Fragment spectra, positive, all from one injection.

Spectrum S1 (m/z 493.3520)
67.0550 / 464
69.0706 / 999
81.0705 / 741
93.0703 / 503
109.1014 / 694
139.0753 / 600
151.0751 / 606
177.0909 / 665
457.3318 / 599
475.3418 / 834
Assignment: Composition C29H49O6+; not identified further. CE 27.5.
Peaks: 67.0550 C5H7+; 69.0706 C5H9+; 81.0705 C6H9+; 93.0703 C7H9+; 109.1014 C8H13+; 139.0753 C8H11O2+; 151.0751 C9H11O2+; 177.0909 C11H13O2+; 457.3318 C29H45O4+ (loss of 2 H2O); 475.3418 C29H47O5+ (loss of H2O)

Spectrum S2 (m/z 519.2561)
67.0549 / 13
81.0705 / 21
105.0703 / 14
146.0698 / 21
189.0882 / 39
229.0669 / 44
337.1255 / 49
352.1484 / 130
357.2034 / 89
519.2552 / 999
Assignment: Likely formula C26H40O9 ([M+Na]+, ion C26H40NaO9+). CE 27.5.
Peaks: 67.0549 C5H7+; 81.0705 C6H9+; 105.0703 C8H9+; 189.0882 C10H14NaO2+; 337.1255 C15H22NaO7+; 352.1484 C16H25NaO7+•; 357.2034 C20H30NaO4+; 519.2552 C26H40NaO9+ (precursor)

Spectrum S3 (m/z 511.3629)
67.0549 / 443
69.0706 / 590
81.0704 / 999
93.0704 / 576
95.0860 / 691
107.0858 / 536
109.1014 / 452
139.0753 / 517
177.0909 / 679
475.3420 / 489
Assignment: Ion formula probably C29H51O7+. CE 27.5.
Peaks: 67.0549 C5H7+; 69.0706 C5H9+; 81.0704 C6H9+; 93.0704 C7H9+; 95.0860 C7H11+; 107.0858 C8H11+; 109.1014 C8H13+; 139.0753 C8H11O2+; 177.0909 C11H13O2+; 475.3420 C29H47O5+ (loss of 2 H2O)

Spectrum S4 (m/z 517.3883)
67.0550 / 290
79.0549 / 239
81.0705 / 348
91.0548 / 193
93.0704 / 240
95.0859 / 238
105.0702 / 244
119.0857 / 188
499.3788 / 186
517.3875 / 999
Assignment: Composition C32H53O5+; not identified further. CE 27.5.
Peaks: 67.0550 C5H7+; 79.0549 C6H7+; 81.0705 C6H9+; 91.0548 C7H7+; 93.0704 C7H9+; 95.0859 C7H11+; 105.0702 C8H9+; 119.0857 C9H11+; 499.3788 C32H51O4+ (loss of H2O); 517.3875 C32H53O5+ (precursor)

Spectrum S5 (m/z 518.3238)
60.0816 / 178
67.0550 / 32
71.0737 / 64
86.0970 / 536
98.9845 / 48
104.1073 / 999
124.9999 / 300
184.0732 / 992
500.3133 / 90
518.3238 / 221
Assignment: Level 3: LPC 18:3 | C26H48NO7P | [M+H]+. CE 27.5.
Peaks: 60.0816 C3H10N+; 86.0970 C5H12N+; 98.9845 H4O4P+; 104.1073 C5H14NO+; 124.9999 C2H6O4P+; 184.0732 C5H15NO4P+; 500.3133 C26H47NO6P+ (loss of H2O); 518.3238 C26H49NO7P+ (precursor)

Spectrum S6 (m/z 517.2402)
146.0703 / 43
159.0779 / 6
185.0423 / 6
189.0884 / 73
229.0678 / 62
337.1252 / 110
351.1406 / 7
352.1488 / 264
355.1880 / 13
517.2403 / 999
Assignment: Likely formula C26H38O9 ([M+Na]+, ion C26H38NaO9+). CE 27.5.
Peaks: 189.0884 C10H14NaO2+; 229.0678 C8H14NaO6+; 337.1252 C15H22NaO7+; 352.1488 C16H25NaO7+•; 355.1880 C20H28NaO4+; 517.2403 C26H38NaO9+ (precursor)

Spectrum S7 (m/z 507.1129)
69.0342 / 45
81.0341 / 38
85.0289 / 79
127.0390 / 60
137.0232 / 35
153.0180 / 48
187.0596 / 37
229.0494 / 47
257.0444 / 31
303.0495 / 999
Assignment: Quercetin-3-O-glucosyl-6''-acetate, C23H22O13, [M+H]+, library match (level 2). SMILES CC(=O)OCC1OC(Oc2c(-c3ccc(O)c(O)c3)oc3cc(O)cc(O)c3c2=O)C(O)C(O)C1O Regioisomers cannot be ruled out by MS2. CE 27.5.
Peaks: 81.0341 C5H5O+; 85.0289 C4H5O2+; 127.0390 C6H7O3+; 137.0232 C7H5O3+; 153.0180 C7H5O4+; 187.0596 C8H11O5+; 229.0494 C13H9O4+; 257.0444 C14H9O5+; 303.0495 C15H11O7+

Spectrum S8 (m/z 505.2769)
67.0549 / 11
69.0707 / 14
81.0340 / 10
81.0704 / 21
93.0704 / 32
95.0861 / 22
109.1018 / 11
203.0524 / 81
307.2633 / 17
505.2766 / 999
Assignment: Likely formula C26H42O8 ([M+Na]+, ion C26H42NaO8+). CE 27.5.
Peaks: 67.0549 C5H7+; 69.0707 C5H9+; 81.0340 C5H5O+; 81.0704 C6H9+; 93.0704 C7H9+; 95.0861 C7H11+; 109.1018 C8H13+; 203.0524 C6H12NaO6+; 307.2633 C20H35O2+; 505.2766 C26H42NaO8+ (precursor)

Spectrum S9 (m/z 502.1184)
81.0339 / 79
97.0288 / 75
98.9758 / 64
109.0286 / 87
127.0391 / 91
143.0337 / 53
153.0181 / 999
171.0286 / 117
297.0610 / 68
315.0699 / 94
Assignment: Formula C20H20O14, ion [M+NH4]+. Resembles [3,4,5-trihydroxy-6-(3,4,5-trihydroxybenzoyl)oxyoxan-2-yl]methyl 3,4,5-trihydroxybenzoate (O=C(OCC1OC(OC(=O)c2cc(O)c(O)c(O)c2)C(O)C(O)C1O)c1cc(O)c(O)c(O)c1) but not peak for peak; possibly an isomer. CE 27.5.
Peaks: 81.0339 C5H5O+; 97.0288 C5H5O2+; 109.0286 C6H5O2+; 127.0391 C6H7O3+; 143.0337 C6H7O4+; 153.0181 C7H5O4+; 171.0286 C7H7O5+; 297.0610 C13H13O8+

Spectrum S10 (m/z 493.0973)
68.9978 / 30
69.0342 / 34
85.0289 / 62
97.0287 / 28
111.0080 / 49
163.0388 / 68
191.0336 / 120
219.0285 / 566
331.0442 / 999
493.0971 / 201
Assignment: Likely formula C22H20O13 ([M+H]+, ion C22H21O13+). CE 27.5.
Peaks: 85.0289 C4H5O2+; 111.0080 C5H3O3+; 163.0388 C9H7O3+; 191.0336 C10H7O4+; 219.0285 C11H7O5+; 331.0442 C16H11O8+; 493.0971 C22H21O13+ (precursor)

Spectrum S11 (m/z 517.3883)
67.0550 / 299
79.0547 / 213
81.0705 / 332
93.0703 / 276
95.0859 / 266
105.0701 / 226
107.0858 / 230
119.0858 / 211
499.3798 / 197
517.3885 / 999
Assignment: Composition C32H53O5+; not identified further. CE 27.5.
Peaks: 67.0550 C5H7+; 79.0547 C6H7+; 81.0705 C6H9+; 93.0703 C7H9+; 95.0859 C7H11+; 105.0701 C8H9+; 107.0858 C8H11+; 119.0858 C9H11+; 499.3798 C32H51O4+ (loss of H2O); 517.3885 C32H53O5+ (precursor)

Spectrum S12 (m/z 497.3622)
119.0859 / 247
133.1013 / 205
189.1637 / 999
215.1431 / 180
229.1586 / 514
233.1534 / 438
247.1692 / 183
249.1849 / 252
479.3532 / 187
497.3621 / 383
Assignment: Composition C32H49O4+; not identified further. CE 27.5.
Peaks: 119.0859 C9H11+; 133.1013 C10H13+; 189.1637 C14H21+; 215.1431 C15H19O+; 229.1586 C16H21O+; 233.1534 C15H21O2+; 247.1692 C16H23O2+; 249.1849 C16H25O2+; 479.3532 C32H47O3+ (loss of H2O); 497.3621 C32H49O4+ (precursor)

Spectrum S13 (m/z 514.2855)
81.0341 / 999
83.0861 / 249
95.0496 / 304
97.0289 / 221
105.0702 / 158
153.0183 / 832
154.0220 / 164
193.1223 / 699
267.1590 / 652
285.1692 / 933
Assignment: Likely formula C22H40O12 ([M+NH4]+, ion C22H44NO12+). CE 27.5.
Peaks: 81.0341 C5H5O+; 83.0861 C6H11+; 95.0496 C6H7O+; 97.0289 C5H5O2+; 105.0702 C8H9+; 153.0183 C7H5O4+; 193.1223 C12H17O2+; 267.1590 C15H23O4+

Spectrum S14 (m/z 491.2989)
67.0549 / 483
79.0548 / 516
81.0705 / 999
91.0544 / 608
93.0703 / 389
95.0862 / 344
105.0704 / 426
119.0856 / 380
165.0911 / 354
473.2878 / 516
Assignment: Composition C28H43O7+; not identified further. CE 27.5.
Peaks: 67.0549 C5H7+; 79.0548 C6H7+; 81.0705 C6H9+; 91.0544 C7H7+; 93.0703 C7H9+; 95.0862 C7H11+; 105.0704 C8H9+; 119.0856 C9H11+; 165.0911 C10H13O2+

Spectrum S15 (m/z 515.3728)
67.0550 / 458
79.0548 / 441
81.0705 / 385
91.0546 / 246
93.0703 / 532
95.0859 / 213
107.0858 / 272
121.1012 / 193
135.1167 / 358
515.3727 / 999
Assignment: Composition C32H51O5+; not identified further. CE 27.5.
Peaks: 67.0550 C5H7+; 79.0548 C6H7+; 81.0705 C6H9+; 91.0546 C7H7+; 93.0703 C7H9+; 95.0859 C7H11+; 107.0858 C8H11+; 121.1012 C9H13+; 135.1167 C10H15+; 515.3727 C32H51O5+ (precursor)

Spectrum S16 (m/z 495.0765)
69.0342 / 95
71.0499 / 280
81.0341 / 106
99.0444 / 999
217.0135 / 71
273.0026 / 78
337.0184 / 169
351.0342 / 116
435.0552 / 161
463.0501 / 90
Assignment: Composition C21H19O14+; not identified further. CE 27.5.
Peaks: 69.0342 C4H5O+; 71.0499 C4H7O+; 81.0341 C5H5O+; 99.0444 C5H7O2+; 337.0184 C14H9O10+; 351.0342 C15H11O10+; 435.0552 C19H15O12+ (loss of C2H4O2); 463.0501 C20H15O13+ (loss of CH4O)

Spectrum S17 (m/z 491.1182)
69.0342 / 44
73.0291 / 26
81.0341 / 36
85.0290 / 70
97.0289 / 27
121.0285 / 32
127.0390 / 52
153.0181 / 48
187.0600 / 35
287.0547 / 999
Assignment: Level 3: C23H22O12 | [M+H]+ | kaempferol-O-acetylhexoside or isomer | CC(=O)OCC1OC(Oc2c(-c3ccc(O)cc3)oc3cc(O)cc(O)c3c2=O)C(O)C(O)C1O. Belongs to Phenylpropanoids and polyketides / Flavonoids. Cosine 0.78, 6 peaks. CE 27.5.
Peaks: 127.0390 C6H7O3+; 187.0600 C8H11O5+; 287.0547 C15H11O6+

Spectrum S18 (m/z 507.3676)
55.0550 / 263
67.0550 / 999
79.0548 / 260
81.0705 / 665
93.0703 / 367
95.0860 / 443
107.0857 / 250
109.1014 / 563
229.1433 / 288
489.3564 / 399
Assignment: Composition C30H51O6+; not identified further. CE 27.5.
Peaks: 55.0550 C4H7+; 67.0550 C5H7+; 79.0548 C6H7+; 81.0705 C6H9+; 93.0703 C7H9+; 95.0860 C7H11+; 107.0857 C8H11+; 109.1014 C8H13+; 229.1433 C12H21O4+; 489.3564 C30H49O5+ (loss of H2O)

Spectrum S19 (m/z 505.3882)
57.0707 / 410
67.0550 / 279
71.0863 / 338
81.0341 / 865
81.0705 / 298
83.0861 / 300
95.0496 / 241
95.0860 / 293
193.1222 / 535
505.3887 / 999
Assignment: Composition C31H53O5+; not identified further. CE 27.5.
Peaks: 57.0707 C4H9+; 67.0550 C5H7+; 71.0863 C5H11+; 81.0341 C5H5O+; 81.0705 C6H9+; 83.0861 C6H11+; 95.0496 C6H7O+; 95.0860 C7H11+; 193.1222 C12H17O2+; 505.3887 C31H53O5+ (precursor)

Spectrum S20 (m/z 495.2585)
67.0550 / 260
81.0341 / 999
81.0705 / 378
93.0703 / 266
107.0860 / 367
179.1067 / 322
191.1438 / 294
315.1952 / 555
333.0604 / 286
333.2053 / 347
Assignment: Composition C26H39O9+; not identified further. CE 27.5.
Peaks: 67.0550 C5H7+; 81.0341 C5H5O+; 81.0705 C6H9+; 93.0703 C7H9+; 107.0860 C8H11+; 179.1067 C11H15O2+; 191.1438 C13H19O+; 315.1952 C20H27O3+; 333.2053 C20H29O4+

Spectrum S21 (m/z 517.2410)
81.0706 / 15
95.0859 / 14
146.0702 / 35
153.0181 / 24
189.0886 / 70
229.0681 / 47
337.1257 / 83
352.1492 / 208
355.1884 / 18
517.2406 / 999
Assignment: Likely formula C26H38O9 ([M+Na]+, ion C26H38NaO9+). CE 27.5.
Peaks: 81.0706 C6H9+; 95.0859 C7H11+; 153.0181 C7H5O4+; 189.0886 C10H14NaO2+; 229.0681 C8H14NaO6+; 337.1257 C15H22NaO7+; 352.1492 C16H25NaO7+•; 355.1884 C20H28NaO4+; 517.2406 C26H38NaO9+ (precursor)

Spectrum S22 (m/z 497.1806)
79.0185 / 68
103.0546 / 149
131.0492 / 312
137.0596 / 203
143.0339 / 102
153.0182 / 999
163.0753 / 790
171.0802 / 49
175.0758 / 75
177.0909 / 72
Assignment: Composition C27H29O9+; not identified further. CE 27.5.
Peaks: 79.0185 C5H3O+; 103.0546 C8H7+; 131.0492 C9H7O+; 137.0596 C8H9O2+; 143.0339 C6H7O4+; 153.0182 C7H5O4+; 163.0753 C10H11O2+; 171.0802 C12H11O+; 175.0758 C11H11O2+; 177.0909 C11H13O2+

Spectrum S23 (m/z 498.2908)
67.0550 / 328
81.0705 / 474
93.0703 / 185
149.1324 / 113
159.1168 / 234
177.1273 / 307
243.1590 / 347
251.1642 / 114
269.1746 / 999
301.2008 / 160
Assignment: Likely formula C22H40O11 ([M+NH4]+, ion C22H44NO11+). CE 27.5.
Peaks: 67.0550 C5H7+; 81.0705 C6H9+; 93.0703 C7H9+; 149.1324 C11H17+; 159.1168 C12H15+; 177.1273 C12H17O+; 243.1590 C13H23O4+; 251.1642 C15H23O3+; 269.1746 C15H25O4+; 301.2008 C16H29O5+

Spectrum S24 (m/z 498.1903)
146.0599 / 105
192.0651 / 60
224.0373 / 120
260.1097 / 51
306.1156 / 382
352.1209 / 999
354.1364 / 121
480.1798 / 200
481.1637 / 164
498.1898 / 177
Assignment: Likely formula C22H31N3O8S ([M+H]+, ion C22H32N3O8S+). CE 27.5.
Peaks: 146.0599 C9H8NO+; 192.0651 C10H10NO3+; 224.0373 C10H10NO3S+; 306.1156 C16H20NO3S+; 352.1209 C17H22NO5S+; 354.1364 C17H24NO5S+; 480.1798 C22H30N3O7S+ (loss of H2O); 481.1637 C22H29N2O8S+ (loss of NH3); 498.1898 C22H32N3O8S+ (precursor)

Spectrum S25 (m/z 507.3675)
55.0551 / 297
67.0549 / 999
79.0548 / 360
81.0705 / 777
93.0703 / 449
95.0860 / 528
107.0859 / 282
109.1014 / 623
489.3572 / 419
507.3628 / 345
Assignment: Composition C30H51O6+; not identified further. CE 27.5.
Peaks: 55.0551 C4H7+; 67.0549 C5H7+; 79.0548 C6H7+; 81.0705 C6H9+; 93.0703 C7H9+; 95.0860 C7H11+; 107.0859 C8H11+; 109.1014 C8H13+; 489.3572 C30H49O5+ (loss of H2O); 507.3628 C30H51O6+ (precursor)

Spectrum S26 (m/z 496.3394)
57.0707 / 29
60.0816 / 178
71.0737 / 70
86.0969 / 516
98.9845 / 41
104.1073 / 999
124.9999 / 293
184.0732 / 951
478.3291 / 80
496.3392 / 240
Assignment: Level 3: LPC 16:0 | C24H50NO7P | [M+H]+. CE 27.5.
Peaks: 60.0816 C3H10N+; 86.0969 C5H12N+; 98.9845 H4O4P+; 104.1073 C5H14NO+; 124.9999 C2H6O4P+; 184.0732 C5H15NO4P+; 478.3291 C24H49NO6P+ (loss of H2O); 496.3392 C24H51NO7P+ (precursor)

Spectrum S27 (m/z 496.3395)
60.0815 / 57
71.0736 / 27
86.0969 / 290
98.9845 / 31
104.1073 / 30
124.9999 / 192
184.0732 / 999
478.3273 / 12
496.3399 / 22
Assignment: LPC 16:0, C24H50NO7P, [M+H]+; lysophosphatidylcholine by its class-specific fragments. CE 27.5.
Peaks: 60.0815 C3H10N+; 86.0969 C5H12N+; 124.9999 C2H6O4P+; 184.0732 C5H15NO4P+; 496.3399 C24H51NO7P+ (precursor)

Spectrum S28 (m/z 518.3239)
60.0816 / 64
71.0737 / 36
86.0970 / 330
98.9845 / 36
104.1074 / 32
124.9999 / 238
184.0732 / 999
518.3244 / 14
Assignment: Lipid: LPC 18:3 (C26H48NO7P, [M+H]+). CE 27.5.
Peaks: 60.0816 C3H10N+; 86.0970 C5H12N+; 124.9999 C2H6O4P+; 184.0732 C5H15NO4P+; 518.3244 C26H49NO7P+ (precursor)

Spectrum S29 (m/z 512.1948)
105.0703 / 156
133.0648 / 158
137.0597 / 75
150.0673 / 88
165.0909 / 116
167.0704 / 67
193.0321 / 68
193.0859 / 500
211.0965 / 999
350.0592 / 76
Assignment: Composition C24H34NO9S+; not identified further. CE 27.5.
Peaks: 105.0703 C8H9+; 133.0648 C9H9O+; 137.0597 C8H9O2+; 165.0909 C10H13O2+; 167.0704 C9H11O3+; 193.0321 C10H9O2S+; 193.0859 C11H13O3+; 211.0965 C11H15O4+

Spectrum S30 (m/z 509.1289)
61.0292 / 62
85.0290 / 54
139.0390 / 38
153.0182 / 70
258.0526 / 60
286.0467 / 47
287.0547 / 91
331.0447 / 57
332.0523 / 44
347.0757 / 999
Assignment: Likely formula C23H24O13 ([M+H]+, ion C23H25O13+). Class: Flavonoids. CE 27.5.
Peaks: 61.0292 C2H5O2+; 85.0290 C4H5O2+; 153.0182 C7H5O4+; 287.0547 C15H11O6+; 331.0447 C16H11O8+; 347.0757 C17H15O8+
Chance of each structure for C23H24O13 [M+H]+: Syringetin-3-O-glucoside, COc1cc(-c2oc3cc(O)cc(O)c3c(=O)c2OC2OC(CO)C(O)C(O)C2O)cc(OC)c1O (30%); none of these (70%)

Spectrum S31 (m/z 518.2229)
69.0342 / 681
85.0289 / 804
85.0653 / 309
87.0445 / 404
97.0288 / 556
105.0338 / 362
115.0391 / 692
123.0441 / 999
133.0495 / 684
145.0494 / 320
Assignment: Likely formula C23H32O12 ([M+NH4]+, ion C23H36NO12+). CE 27.5.
Peaks: 69.0342 C4H5O+; 85.0289 C4H5O2+; 85.0653 C5H9O+; 87.0445 C4H7O2+; 97.0288 C5H5O2+; 105.0338 C7H5O+; 115.0391 C5H7O3+; 123.0441 C7H7O2+; 133.0495 C5H9O4+; 145.0494 C6H9O4+

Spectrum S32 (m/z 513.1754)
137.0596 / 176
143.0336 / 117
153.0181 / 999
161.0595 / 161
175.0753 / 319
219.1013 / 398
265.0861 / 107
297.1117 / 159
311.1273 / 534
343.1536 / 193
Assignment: Composition C27H29O10+; not identified further. CE 27.5.
Peaks: 137.0596 C8H9O2+; 143.0336 C6H7O4+; 153.0181 C7H5O4+; 161.0595 C10H9O2+; 175.0753 C11H11O2+; 219.1013 C13H15O3+; 265.0861 C17H13O3+; 297.1117 C18H17O4+; 311.1273 C19H19O4+; 343.1536 C20H23O5+

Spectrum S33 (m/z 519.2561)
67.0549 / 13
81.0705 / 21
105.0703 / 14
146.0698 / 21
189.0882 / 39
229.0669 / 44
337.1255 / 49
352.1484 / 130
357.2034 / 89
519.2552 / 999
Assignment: Likely formula C26H40O9 ([M+Na]+, ion C26H40NaO9+). CE 27.5.
Peaks: 67.0549 C5H7+; 81.0705 C6H9+; 105.0703 C8H9+; 189.0882 C10H14NaO2+; 337.1255 C15H22NaO7+; 352.1484 C16H25NaO7+•; 357.2034 C20H30NaO4+; 519.2552 C26H40NaO9+ (precursor)

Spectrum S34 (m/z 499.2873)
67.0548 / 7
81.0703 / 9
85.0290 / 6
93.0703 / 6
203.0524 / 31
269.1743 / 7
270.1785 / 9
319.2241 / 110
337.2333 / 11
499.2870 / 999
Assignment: Likely formula C24H44O9 ([M+Na]+, ion C24H44NaO9+). Class: Fatty Acyls. CE 27.5.
Peaks: 67.0548 C5H7+; 81.0703 C6H9+; 85.0290 C4H5O2+; 93.0703 C7H9+; 203.0524 C6H12NaO6+; 269.1743 C15H25O4+; 319.2241 C18H32NaO3+; 499.2870 C24H44NaO9+ (precursor)

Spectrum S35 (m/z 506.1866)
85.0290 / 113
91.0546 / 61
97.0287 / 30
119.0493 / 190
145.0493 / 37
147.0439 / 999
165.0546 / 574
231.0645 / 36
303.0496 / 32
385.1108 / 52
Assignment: Likely formula C21H28O13 ([M+NH4]+, ion C21H32NO13+). CE 27.5.
Peaks: 85.0290 C4H5O2+; 91.0546 C7H7+; 119.0493 C8H7O+; 147.0439 C9H7O2+; 165.0546 C9H9O3+
Chance of each structure for C21H28O13 [M+NH4]+: O=C(C=Cc1ccc(OC2OC(CO)C(O)C(O)C2O)cc1)OC1OC(CO)C(O)C(O)C1O (in silico) (20%); none of these (80%)

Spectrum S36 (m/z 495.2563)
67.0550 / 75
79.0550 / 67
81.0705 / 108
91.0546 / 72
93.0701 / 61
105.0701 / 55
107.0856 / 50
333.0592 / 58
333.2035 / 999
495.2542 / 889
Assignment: Likely formula C24H40O9 ([M+Na]+, ion C24H40NaO9+). CE 27.5.
Peaks: 67.0550 C5H7+; 79.0550 C6H7+; 81.0705 C6H9+; 91.0546 C7H7+; 93.0701 C7H9+; 105.0701 C8H9+; 107.0856 C8H11+; 333.2035 C18H30NaO4+; 495.2542 C24H40NaO9+ (precursor)

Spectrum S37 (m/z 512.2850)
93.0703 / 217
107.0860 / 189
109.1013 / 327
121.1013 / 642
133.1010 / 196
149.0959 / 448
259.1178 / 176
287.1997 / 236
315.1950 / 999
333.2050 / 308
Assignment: Likely formula C26H38O9 ([M+NH4]+, ion C26H42NO9+). CE 27.5.
Peaks: 93.0703 C7H9+; 107.0860 C8H11+; 109.1013 C8H13+; 121.1013 C9H13+; 133.1010 C10H13+; 149.0959 C10H13O+; 259.1178 C12H19O6+; 287.1997 C19H27O2+; 315.1950 C20H27O3+; 333.2050 C20H29O4+

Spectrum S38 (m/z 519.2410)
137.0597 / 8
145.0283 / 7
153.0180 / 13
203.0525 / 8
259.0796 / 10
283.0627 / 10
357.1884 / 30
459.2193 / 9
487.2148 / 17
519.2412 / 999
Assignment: Likely formula C22H40O12 ([M+Na]+, ion C22H40NaO12+). CE 27.5.
Peaks: 137.0597 C8H9O2+; 145.0283 C9H5O2+; 153.0180 C7H5O4+; 203.0525 C6H12NaO6+; 259.0796 C9H16NaO7+; 283.0627 C7H16NaO10+; 357.1884 C16H30NaO7+; 459.2193 C20H36NaO10+ (loss of C2H4O2); 487.2148 C21H36NaO11+ (loss of CH4O); 519.2412 C22H40NaO12+ (precursor)
Chance of each structure for C22H40O12 [M+Na]+: CC(C)CCCCCCC(=O)OCC1OC(OC2OC(CO)C(O)C(O)C2O)C(O)C(O)C1O (4%); COC(=O)CCCCCCCCOC1OC(C)C(O)C(O)C1OC1OC(CO)C(O)C(O)C1O (4%); COC(=O)CCCCCCCCOC1CC(O)C(OC2OC(CO)C(O)C(O)C2O)C(CO)O1 (3%); COC(=O)CCCCCCCCOC1OC(CO)C(O)CC1OC1OC(CO)C(O)C(O)C1O (3%); CCCCCCCCCC(=O)OCC1OC(OC2OC(CO)C(O)C(O)C2O)C(O)C(O)C1O (3%); none of these (83%)
